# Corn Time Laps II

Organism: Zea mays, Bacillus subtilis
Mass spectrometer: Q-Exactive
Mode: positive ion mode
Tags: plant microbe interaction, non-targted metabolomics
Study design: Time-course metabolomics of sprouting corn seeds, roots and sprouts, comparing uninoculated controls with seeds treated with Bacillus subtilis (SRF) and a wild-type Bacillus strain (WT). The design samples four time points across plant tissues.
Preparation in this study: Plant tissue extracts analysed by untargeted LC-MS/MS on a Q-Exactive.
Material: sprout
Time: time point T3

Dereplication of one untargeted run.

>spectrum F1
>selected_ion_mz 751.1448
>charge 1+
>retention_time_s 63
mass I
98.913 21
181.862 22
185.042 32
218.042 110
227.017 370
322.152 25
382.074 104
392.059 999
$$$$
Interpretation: No confident match or formula.

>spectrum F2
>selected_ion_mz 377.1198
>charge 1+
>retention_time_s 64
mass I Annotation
81.034 17
85.029 31
96.044 33
108.044 14
109.029 16
124.040 21
127.039 13
140.034 11
145.049 12
152.034 475 C7H6NO3+
180.029 999 C8H6NO4+ (loss of C6H15NO6)
198.040 301 C8H8NO5+ (loss of C6H13NO5)
309.085 11
377.115 12 precursor
$$$$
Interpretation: Ion C14H21N2O10+, likely [M+NH4]+ of C14H17NO10; structure open. Estimated probability 0.91.
Candidates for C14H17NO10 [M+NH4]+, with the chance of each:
  TRIBOA-glucoside, O=C1C(OC2OC(CO)C(O)C(O)C2O)Oc2cc(O)ccc2N1O 0.38
  Triglochinin, N#CC(OC1OC(CO)C(O)C(O)C1O)=C(C=CC(=O)O)CC(=O)O 0.03
  something else 0.59

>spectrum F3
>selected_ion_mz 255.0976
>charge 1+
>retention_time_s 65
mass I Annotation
122.024 319 C6H4NO2+ (loss of C5H11NO3)
136.039 133 C7H6NO2+ (loss of C4H9NO3)
150.055 244 C8H8NO2+ (loss of C3H7NO3)
162.055 155 C9H8NO2+ (loss of C2H7NO3)
164.071 134 C9H10NO2+ (loss of C2H5NO3)
177.066 168 C9H9N2O2+ (loss of C2H6O3)
182.081 155 C9H12NO3+ (loss of C2H3NO2)
192.066 440 C10H10NO3+ (loss of CH5NO2)
210.076 210 C10H12NO4+ (loss of CH3NO)
220.061 169 C11H10NO4+ (loss of H2O + NH3)
223.071 312 C10H11N2O4+ (loss of CH4O)
237.087 244 C11H13N2O4+ (loss of H2O)
238.071 985 C11H12NO5+ (loss of NH3)
255.097 999 precursor
$$$$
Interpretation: Ion formula C11H15N2O5+; adduct and structure open. Estimated probability 1.00.

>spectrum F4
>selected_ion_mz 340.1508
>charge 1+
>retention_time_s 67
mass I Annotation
84.045 241 C4H6NO+
85.028 61 C4H5O2+
86.060 45 C4H8NO+
102.055 66 C4H8NO2+
110.060 19
130.050 999 C5H8NO3+
138.055 61 C7H8NO2+
166.050 270 C8H8NO3+ (loss of C7H14N2O3)
178.050 34
193.060 30
222.076 40
233.092 18
277.082 449 C13H13N2O5+ (loss of C2H9NO)
295.091 69
$$$$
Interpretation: Ion formula C15H22N3O6+; adduct and structure open. Estimated probability 0.97.

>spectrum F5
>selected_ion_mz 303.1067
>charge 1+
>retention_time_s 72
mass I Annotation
81.034 137 C5H5O+
85.028 113 C4H5O2+
97.028 94 C5H5O2+
99.044 157 C5H7O2+
101.060 999 C5H9O2+
109.028 113 C6H5O2+ (loss of C7H14O6)
127.039 178 C6H7O3+ (loss of C7H12O5)
157.086 27
164.071 30
181.085 71 C10H13O3+ (loss of C3H6O5)
199.096 73 C10H15O4+ (loss of C3H4O4)
213.039 80 C9H9O6+ (loss of C4H10O2)
285.096 146 C13H17O7+ (loss of H2O)
303.105 51 precursor
$$$$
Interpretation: Ion formula C13H19O8+; adduct and structure open. Another ion of the same compound would help confirm this. Estimated probability 0.94.

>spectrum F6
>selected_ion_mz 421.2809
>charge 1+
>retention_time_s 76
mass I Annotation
84.081 39 C5H10N+
112.076 29 C6H10NO+
112.112 308 C7H14N+
119.049 33 C8H7O+
129.139 384 C7H17N2+
130.086 299 C6H12NO2+
147.044 472 C9H7O2+
201.160 280 C10H21N2O2+
204.102 100 C12H14NO2+
275.176 61 C16H23N2O2+ (loss of C6H14N2O2)
275.243 116 C13H31N4O2+ (loss of C9H6O2)
347.197 55 C19H27N2O4+ (loss of C3H10N2)
404.255 33 C22H34N3O4+ (loss of NH3)
421.281 999 precursor
$$$$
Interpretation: Ion formula C22H37N4O4+; adduct and structure open. Estimated probability 0.98.

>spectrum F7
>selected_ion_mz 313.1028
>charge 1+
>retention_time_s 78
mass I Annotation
130.050 533 C5H8NO3+ (loss of C8H9NO4)
132.044 334 C8H6NO+ (loss of C5H11NO6)
135.055 599 C7H7N2O+ (loss of C6H10O6)
156.065 319 C7H10NO3+ (loss of C6H7NO4)
166.050 355 C8H8NO3+ (loss of C5H9NO4)
193.097 614 C10H13N2O2+ (loss of C3H4O5)
197.091 336 C9H13N2O3+ (loss of C4H4O4)
221.091 453 C11H13N2O3+ (loss of C2H4O4)
225.087 999 C10H13N2O4+ (loss of C3H4O3)
237.087 575 C11H13N2O4+ (loss of C2H4O3)
249.087 669 C12H13N2O4+ (loss of CH2O2 + H2O)
267.097 892 C12H15N2O5+ (loss of CH2O2)
269.113 545 C12H17N2O5+ (loss of CO2)
295.091 310
$$$$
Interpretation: Ion C13H17N2O7+, likely [M+H]+ of C13H16N2O7; structure open. Estimated probability 0.92.
Candidates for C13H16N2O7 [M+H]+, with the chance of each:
  CC(O)C(N=CC=C1C=C(C(=O)O)NC(C(=O)O)C1)C(=O)O 0.44
  O=C(O)C1=CC(=CC=NCCC(O)C(=O)O)CC(C(=O)O)N1 (in silico) 0.03
  something else 0.53

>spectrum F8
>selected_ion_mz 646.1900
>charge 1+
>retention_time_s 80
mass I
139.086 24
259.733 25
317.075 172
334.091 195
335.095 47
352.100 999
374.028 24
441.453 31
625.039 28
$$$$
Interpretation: Unknown.

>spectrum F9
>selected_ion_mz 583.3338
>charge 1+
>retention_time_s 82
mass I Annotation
84.081 340 C5H10N+
98.096 364 C6H12N+
130.086 541 C6H12NO2+
147.044 603 C9H7O2+
199.145 225 C10H19N2O2+
230.188 178
244.202 198 C12H26N3O2+
345.181 191 C19H25N2O4+
376.223 327 C20H30N3O4+
390.240 431 C21H32N3O4+ (loss of C7H15NO5)
421.282 270 C22H37N4O4+ (loss of C6H10O5)
529.305 175 C28H41N4O6+ (loss of 3 H2O)
547.315 320 C28H43N4O7+ (loss of 2 H2O)
583.334 999 precursor
$$$$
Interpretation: Ion C28H47N4O9+, likely [M+H]+ of C28H46N4O9; structure open. Likely class: Cinnamic acids and derivatives. Estimated probability 0.92.

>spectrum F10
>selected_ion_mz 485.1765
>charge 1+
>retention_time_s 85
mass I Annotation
75.044 152 C3H7O2+
102.091 321 C5H12NO+
138.055 139 C7H8NO2+
152.071 247 C8H10NO2+
178.050 90 C9H8NO3+
184.169 183 C11H22NO+
208.061 200 C10H10NO4+
228.086 186 C10H14NO5+
240.087 202 C11H14NO5+
245.092 89 C13H13N2O3+
249.123 89 C13H17N2O3+
435.140 583 C20H23N2O9+ (loss of CH6O2)
467.166 764 C21H27N2O10+ (loss of H2O)
485.177 999 precursor
$$$$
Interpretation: Formula C21H28N2O11 ([M+H]+), rings plus double bonds: 9. No structure assigned.

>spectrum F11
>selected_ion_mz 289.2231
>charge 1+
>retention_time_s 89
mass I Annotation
84.081 90 C5H10N+
99.092 13
100.076 837 C5H10NO+ (loss of C8H19N3O2)
112.112 827 C7H14N+ (loss of C6H15N3O3)
129.139 999 C7H17N2+ (loss of C6H12N2O3)
144.066 39
166.050 110
171.149 628 C9H19N2O+ (loss of C4H10N2O2)
197.129 44 C10H17N2O2+ (loss of C3H12N2O)
203.223 51 C10H27N4+ (loss of C3H2O3)
215.140 67 C10H19N2O3+ (loss of C3H10N2)
227.223 30
245.234 182 C12H29N4O+ (loss of CO2)
289.223 113 precursor
$$$$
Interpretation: Ion C13H29N4O3+, likely [M+H]+ of C13H28N4O3; structure open. Estimated probability 0.93.
Candidates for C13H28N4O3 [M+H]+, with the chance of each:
  NCCCNCCCCNCCCNC(=O)CC(=O)O (in silico) 0.19
  something else 0.81

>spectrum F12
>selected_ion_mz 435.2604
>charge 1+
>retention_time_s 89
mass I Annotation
84.081 42 C5H10N+
99.092 43 C5H11N2+
100.076 353 C5H10NO+
112.112 359 C7H14N+
119.049 45 C8H7O+
129.139 480 C7H17N2+
147.044 703 C9H7O2+
171.149 376 C9H19N2O+
204.102 150 C12H14NO2+
245.233 160 C12H29N4O+ (loss of C10H6O4)
275.175 99 C16H23N2O2+ (loss of C6H12N2O3)
317.186 78 C18H25N2O3+ (loss of C4H10N2O2)
391.271 999 C21H35N4O3+ (loss of CO2)
435.260 60 precursor
$$$$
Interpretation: Ion C22H35N4O5+, likely [M+H]+ of C22H34N4O5; structure open. Estimated probability 0.91.
Candidates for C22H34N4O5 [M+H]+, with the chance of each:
  NCCCN(CCCCNCCCNC(=O)CC(=O)O)C(=O)C=Cc1ccc(O)cc1 (in silico) 0.09
  O=C(O)CC(=O)NCCCNCCCCNCCCNC(=O)C=Cc1ccc(O)cc1 (in silico) 0.05
  something else 0.86

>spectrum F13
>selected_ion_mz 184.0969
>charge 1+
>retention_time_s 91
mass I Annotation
81.043 39
86.097 102 C5H12N+ (loss of C4H2O3)
110.060 999 C6H8NO+ (loss of C3H6O2)
110.071 410
111.044 100 C6H7O2+ (loss of C3H7NO)
113.963 71
114.967 43
139.039 484 C7H7O3+ (loss of C2H7N)
142.050 44 C6H8NO3+ (loss of C3H6)
156.077 270
166.050 359
173.936 40
184.096 57 precursor
$$$$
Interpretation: Ion formula C9H14NO3+; adduct and structure open. Estimated probability 1.00.

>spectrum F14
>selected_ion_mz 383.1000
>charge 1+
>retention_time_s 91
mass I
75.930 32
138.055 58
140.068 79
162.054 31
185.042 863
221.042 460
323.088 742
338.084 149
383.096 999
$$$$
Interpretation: No confident match or formula.

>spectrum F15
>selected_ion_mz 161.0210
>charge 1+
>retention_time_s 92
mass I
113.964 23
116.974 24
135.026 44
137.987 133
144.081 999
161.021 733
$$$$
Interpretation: Not annotated.

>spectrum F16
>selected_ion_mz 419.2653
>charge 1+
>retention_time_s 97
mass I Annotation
84.081 95 C5H10N+
86.060 64 C4H8NO+
147.044 127 C9H7O2+
157.134 108 C8H17N2O+
171.150 58 C9H19N2O+
197.128 118 C10H17N2O2+
204.102 72 C12H14NO2+
255.217 80 C13H27N4O+ (loss of C9H8O3)
273.228 136 C13H29N4O2+ (loss of C9H6O2)
282.181 57 C14H24N3O3+ (loss of C8H11NO)
299.208 177 C14H27N4O3+ (loss of C8H8O)
391.271 60 C21H35N4O3+ (loss of CO)
401.253 55 C22H33N4O3+ (loss of H2O)
419.266 999 precursor
$$$$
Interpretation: Ion C22H35N4O4+, likely [M+H]+ of C22H34N4O4; structure open. Estimated probability 0.87.

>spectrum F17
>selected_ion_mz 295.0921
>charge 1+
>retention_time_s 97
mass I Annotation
84.045 212 C4H6NO+
120.081 999 C8H10N+ (loss of C5H5NO6)
130.050 109 C5H8NO3+ (loss of C8H7NO3)
138.055 51 C7H8NO2+ (loss of C6H7NO4)
166.086 568 C9H12NO2+ (loss of C4H3NO4)
175.086 73 C10H11N2O+ (loss of C3H4O5)
184.061 82 C8H10NO4+ (loss of C5H5NO2)
186.091 94 C12H12NO+ (loss of CH3NO5)
197.056 289 C8H9N2O4+ (loss of C5H6O2)
232.097 71
233.056 57 C11H9N2O4+ (loss of C2H6O2)
277.082 225 C13H13N2O5+ (loss of H2O)
278.102 75
295.092 889 precursor
$$$$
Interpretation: Ion formula probably C13H15N2O6+. Estimated probability 0.65.

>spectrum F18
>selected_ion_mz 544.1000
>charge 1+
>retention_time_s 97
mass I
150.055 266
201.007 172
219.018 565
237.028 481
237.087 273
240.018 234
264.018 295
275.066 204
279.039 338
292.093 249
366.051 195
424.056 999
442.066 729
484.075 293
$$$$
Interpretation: No annotation.

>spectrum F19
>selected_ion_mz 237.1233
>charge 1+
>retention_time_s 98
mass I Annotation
140.070 94 C7H10NO2+ (loss of C5H7NO)
161.060 68 C10H9O2+ (loss of C2H8N2O)
161.083 79
162.055 86 C9H8NO2+ (loss of C3H9NO)
166.050 61 C8H8NO3+ (loss of C4H9N)
176.070 53 C10H10NO2+ (loss of C2H7NO)
178.086 59 C10H12NO2+ (loss of C2H5NO)
180.102 886 C10H14NO2+ (loss of C2H3NO)
188.071 239 C11H10NO2+ (loss of CH7NO)
193.085 58
205.097 166 C11H13N2O2+ (loss of CH4O)
219.114 80 C12H15N2O2+ (loss of H2O)
220.097 254 C12H14NO3+ (loss of NH3)
237.123 999 precursor
$$$$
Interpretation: Ion C12H17N2O3+, likely [M+H]+ of C12H16N2O3; structure open. Estimated probability 0.74.

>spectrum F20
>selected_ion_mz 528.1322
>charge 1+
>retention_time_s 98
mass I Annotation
113.021 24 C3H6NaO3+
169.047 35 C6H10NaO4+
185.042 37 C6H10NaO5+
186.016 42 C8H5NNaO3+
201.037 49 C6H10NaO6+
203.052 45 C6H12NaO6+
245.064 29 C8H14NaO7+
259.079 45 C9H16NaO7+
305.083 26 C10H18NaO9+
331.099 42 C12H20NaO9+ (loss of C8H7NO5)
347.095 433 C12H20NaO10+ (loss of C8H7NO4)
365.105 167 C12H22NaO11+ (loss of C8H5NO3)
393.101 46 C13H22NaO12+ (loss of C7H5NO2)
528.132 999 precursor
$$$$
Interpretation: Ion C20H27NNaO14+, likely [M+Na]+ of C20H27NO14; structure open. Likely class: Benzoxazines. Estimated probability 0.94.
Candidates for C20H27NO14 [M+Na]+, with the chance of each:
  DIBOA + O-Hex-Hex, O=C1C(OC2OC(CO)C(OC3OC(CO)C(O)C(O)C3O)C(O)C2O)Oc2ccccc2N1O 0.20
  O=C1C(OC2OC(COC3OC(CO)C(O)C(O)C3O)C(O)C(O)C2O)Oc2ccccc2N1O (in silico) 0.08
  something else 0.72

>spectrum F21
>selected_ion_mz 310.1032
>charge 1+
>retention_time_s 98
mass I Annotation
140.071 70 C7H10NO2+ (loss of C6H6N2O4)
146.165 38
150.055 163 C8H8NO2+ (loss of C5H8N2O4)
162.055 33
178.050 999 C9H8NO3+ (loss of C4H8N2O3)
193.097 45 C10H13N2O2+ (loss of C3H3NO4)
194.101 91
204.084 23
221.092 29
222.095 116
247.071 26
249.084 24
265.081 27
293.076 39
$$$$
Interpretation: Ion formula C13H16N3O6+; adduct and structure open. Estimated probability 0.98.

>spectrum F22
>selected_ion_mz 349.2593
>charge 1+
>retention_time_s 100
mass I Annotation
84.081 206
98.096 109
100.076 141
107.049 27
112.112 819 C7H14N+
129.139 957 C7H17N2+
147.044 322 C9H7O2+
155.118 192
169.134 106
171.149 69
204.102 757 C12H14NO2+ (loss of C7H19N3)
214.191 53
275.175 514 C16H23N2O2+ (loss of C3H10N2)
349.260 999 precursor
$$$$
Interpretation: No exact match. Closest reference: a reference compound, CCc1ccc(C(=O)NCCCNCCCCNCCCN)cc1 ([M+H]+ 335.2805), shifted by +13.9793 (+O -H2). Ion C19H33N4O2+, neutral C19H32N4O2. Most simply CH2 oxidized to a carbonyl, position undetermined. The link is tentative.

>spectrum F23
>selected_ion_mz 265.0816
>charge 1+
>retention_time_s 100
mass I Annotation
100.039 27
110.060 48 C6H8NO+ (loss of C6H5NO4)
138.055 83 C7H8NO2+ (loss of C5H5NO3)
140.071 33
162.055 27
166.050 892 C8H8NO3+ (loss of C4H5NO2)
176.071 62 C10H10NO2+ (loss of C2H3NO3)
177.054 37
190.086 36 C11H12NO2+ (loss of CHNO3)
220.060 39 C11H10NO4+ (loss of CH3NO)
221.092 94 C11H13N2O3+ (loss of CO2)
247.071 111 C12H11N2O4+ (loss of H2O)
248.055 63 C12H10NO5+ (loss of NH3)
265.082 999 precursor
$$$$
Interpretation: Ion C12H13N2O5+, likely [M+H]+ of C12H12N2O5; structure open. Estimated probability 0.81.

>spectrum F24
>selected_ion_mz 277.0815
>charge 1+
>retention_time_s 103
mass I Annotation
85.028 206 C4H5O2+ (loss of C9H8N2O3)
87.044 28
102.055 164 C4H8NO2+ (loss of C9H5NO3)
110.060 40 C6H8NO+ (loss of C7H5NO4)
112.039 16
138.055 117 C7H8NO2+ (loss of C6H5NO3)
166.050 999 C8H8NO3+ (loss of C5H5NO2)
172.097 49
233.092 66 C12H13N2O3+ (loss of CO2)
277.082 825 precursor
$$$$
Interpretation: Ion formula probably C13H13N2O5+. Another ion of the same compound would help confirm this. Estimated probability 0.73.

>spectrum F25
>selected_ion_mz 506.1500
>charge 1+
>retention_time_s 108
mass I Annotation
80.050 23
85.028 165 C4H5O2+
91.039 13
97.028 38
109.028 13
127.039 67 C6H7O3+
136.039 40
145.049 97 C6H9O4+
163.060 19
164.034 999 C8H6NO3+
182.045 235 C8H8NO4+
447.343 11
$$$$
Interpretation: Ion formula C20H28NO14+; adduct and structure open. Estimated probability 0.99.

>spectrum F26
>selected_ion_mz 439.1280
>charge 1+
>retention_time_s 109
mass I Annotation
84.044 122 C4H6NO+
112.039 77 C5H6NO2+
130.050 408 C5H8NO3+
164.016 999 C8H6NOS+
190.032 680 C10H8NOS+
207.059 56 C10H11N2OS+
218.027 185 C11H8NO2S+
234.990 109 C7H7O7S+
235.053 56 C11H11N2O2S+
273.069 73 C14H13N2O2S+ (loss of C4H10N2O5)
293.059 540 C13H13N2O4S+ (loss of C5H10N2O3)
310.085 162 C13H16N3O4S+ (loss of C5H7NO3)
364.096 107 C16H18N3O5S+ (loss of C2H5NO2)
439.129 64 precursor
$$$$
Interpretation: Ion C18H23N4O7S+, likely [M+H]+ of C18H22N4O7S; structure open. Estimated probability 1.00.

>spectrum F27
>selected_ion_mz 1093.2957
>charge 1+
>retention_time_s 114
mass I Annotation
166.050 14
185.042 18
194.045 14
201.037 15
203.052 19
212.054 11
259.079 41 C9H16NaO7+
331.101 12
347.095 999 C12H20NaO10+
365.106 366
393.101 295
541.133 14
558.143 471
713.931 13
$$$$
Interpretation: Ion formula C42H58N2NaO30+; adduct and structure open. Estimated probability 0.93.
Candidates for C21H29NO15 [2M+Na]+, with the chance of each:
  COc1ccc2c(c1)OC(OC1OC(COC3OC(CO)C(O)C(O)C3O)C(O)C(O)C1O)C(=O)N2O (in silico) 0.07
  COc1ccc2c(c1)OC(OC1OC(CO)C(OC3OC(CO)C(O)C(O)C3O)C(O)C1O)C(=O)N2O (in silico) 0.07
  something else 0.86

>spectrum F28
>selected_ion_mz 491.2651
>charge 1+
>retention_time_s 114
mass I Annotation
84.081 140 C5H10N+
98.096 131 C6H12N+
110.096 164 C7H12N+
119.049 46 C8H7O+
120.057 30
155.118 109 C8H15N2O+
198.160 135 C10H20N3O+
265.086 331 C17H13O3+
322.144 38 C20H20NO3+ (loss of C8H15N3O)
334.106 35
348.123 35 C21H18NO4+ (loss of C7H17N3)
462.239 406 C27H32N3O4+ (loss of CH3N)
474.239 129 C28H32N3O4+ (loss of NH3)
491.265 999 precursor
$$$$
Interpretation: Ion C28H35N4O4+, likely [M+H]+ of C28H34N4O4; structure open. Estimated probability 0.92.

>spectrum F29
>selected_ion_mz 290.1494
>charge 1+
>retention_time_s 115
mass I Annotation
82.065 41 C5H8N+
84.081 999 C5H10N+
86.060 50 C4H8NO+
94.065 46 C6H8N+ (loss of C9H12N2O3)
98.096 113 C6H12N+ (loss of C9H8N2O3)
110.096 61 C7H12N+ (loss of C8H8N2O3)
112.112 52 C7H14N+ (loss of C8H6N2O3)
120.081 90 C8H10N+ (loss of C7H10N2O3)
137.107 96 C8H13N2+ (loss of C7H7NO3)
139.123 27
155.118 33
203.081 40 C11H11N2O2+ (loss of C4H9NO)
272.139 29
290.149 514 precursor
$$$$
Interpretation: Ion C15H20N3O3+, likely [M+H]+ of C15H19N3O3; structure open. Estimated probability 0.78.

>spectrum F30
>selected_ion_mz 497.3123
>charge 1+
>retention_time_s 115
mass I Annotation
84.081 86 C5H10N+
98.096 109 C6H12N+
100.076 56 C5H10NO+
107.049 66 C7H7O+
112.112 237 C7H14N+
129.139 177 C7H17N2+
147.044 144 C9H7O2+
155.118 88 C8H15N2O+
204.102 124 C12H14NO2+
303.170 78 C17H23N2O3+ (loss of C11H18N2O)
360.229 67 C20H30N3O3+ (loss of C8H11NO)
362.245 118 C20H32N3O3+ (loss of C8H9NO)
377.255 241 C20H33N4O3+ (loss of C8H8O)
497.312 999 precursor
$$$$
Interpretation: Ion C28H41N4O4+, likely [M+H]+ of C28H40N4O4; structure open. Estimated probability 0.91.
Candidates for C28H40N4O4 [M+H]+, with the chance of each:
  O=C1CC(c2ccc(O)cc2)NCCCNCCCCN(C(=O)CCc2ccc(O)cc2)CCCN1 (in silico) 0.20
  something else 0.80

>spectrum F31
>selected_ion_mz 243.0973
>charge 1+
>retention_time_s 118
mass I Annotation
95.049 19
110.060 146 C6H8NO+ (loss of C4H7NO4)
122.060 50 C7H8NO+ (loss of C3H7NO4)
123.044 33
138.055 462 C7H8NO2+ (loss of C3H7NO3)
151.027 11
165.042 10
166.050 999 C8H8NO3+ (loss of C2H7NO2)
194.045 90 C9H8NO4+ (loss of CH7NO)
226.071 49 C10H12NO5+ (loss of NH3)
$$$$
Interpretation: Ion C10H15N2O5+, likely [M+NH4]+ of C10H11NO5; structure open. Estimated probability 0.98.
Candidates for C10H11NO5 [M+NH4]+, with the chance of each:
  HDMBOA, COc1ccc2c(c1)OC(O)C(=O)N2OC 0.19
  COC(=O)C(=O)Nc1cc(OC)ccc1O (in silico) 0.03
  something else 0.78

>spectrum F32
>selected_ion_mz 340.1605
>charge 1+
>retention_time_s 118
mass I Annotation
81.034 90 C5H5O+
85.028 808 C4H5O2+
87.008 399 C3H3O3+
97.028 361 C5H5O2+
99.044 103 C5H7O2+
105.018 999 C3H5O4+
109.028 300 C6H5O2+
127.039 863 C6H7O3+
145.050 336 C6H9O4+ (loss of C7H17NO5)
159.029 132 C6H7O5+ (loss of C7H19NO4)
164.035 67 C8H6NO3+ (loss of C5H20O6)
165.038 83
231.050 259
249.061 55
$$$$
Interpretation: Ion C13H26NO9+, likely [M+NH4]+ of C13H22O9; structure open. Estimated probability 0.99.
Candidates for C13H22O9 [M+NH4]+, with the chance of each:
  CCCCOC1OC(COC(=O)CC(=O)O)C(O)C(O)C1O (in silico) 0.11
  CC(C)COC1OC(COC(=O)CC(=O)O)C(O)C(O)C1O (in silico) 0.03
  something else 0.86

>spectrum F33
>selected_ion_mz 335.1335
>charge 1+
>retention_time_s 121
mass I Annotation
85.029 240 C4H5O2+
85.065 754 C5H9O+
97.028 122 C5H5O2+
103.075 133 C5H11O2+
113.023 159 C5H5O3+
131.034 85 C5H7O4+
141.018 218 C6H5O4+ (loss of C8H18O5)
159.029 74 C6H7O5+ (loss of C8H16O4)
159.102 999 C8H15O3+ (loss of C6H8O6)
177.112 140 C8H17O4+ (loss of C6H6O5)
201.112 83 C10H17O4+ (loss of C4H6O5)
243.086 82 C11H15O6+ (loss of C3H8O3)
317.123 129 C14H21O8+ (loss of H2O)
335.131 79 precursor
$$$$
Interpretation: Ion formula C14H23O9+; adduct and structure open. Estimated probability 1.00.
